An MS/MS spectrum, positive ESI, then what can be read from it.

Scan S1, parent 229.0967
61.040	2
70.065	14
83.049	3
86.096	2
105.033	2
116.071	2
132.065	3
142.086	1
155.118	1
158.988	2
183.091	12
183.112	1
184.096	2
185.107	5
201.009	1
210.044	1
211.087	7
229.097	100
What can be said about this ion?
The ion is C13H13N2O2+. (p = 0.97). RT = 1.3 min.
Structure candidates for C13H12N2O2 [M+H]+, most likely first: CC1=NC(C(=O)O)Cc2c1[nH]c1ccccc21 0.11; 1,4,5,10-tetrahydrophenazine-1-carboxylic acid, O=C(O)C1C=CCC2=C1Nc1ccccc1N2 0.10; other 0.79
Assigned peaks: 229.097 precursor; 211.087 C13H11N2O+ loss of H2O; 185.107 C12H13N2+ loss of CO2; 183.091 C12H11N2+ loss of CH2O2; 105.033 C7H5O+ loss of C6H8N2O; 83.049 C5H7O+ loss of C8H6N2O; 70.065 C4H8N+ loss of C9H5NO2

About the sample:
Organism or sample type: Homo sapiens
Acquired on: Q Exactive
This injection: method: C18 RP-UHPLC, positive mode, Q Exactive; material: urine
Project: IIN - Seed Urine Data
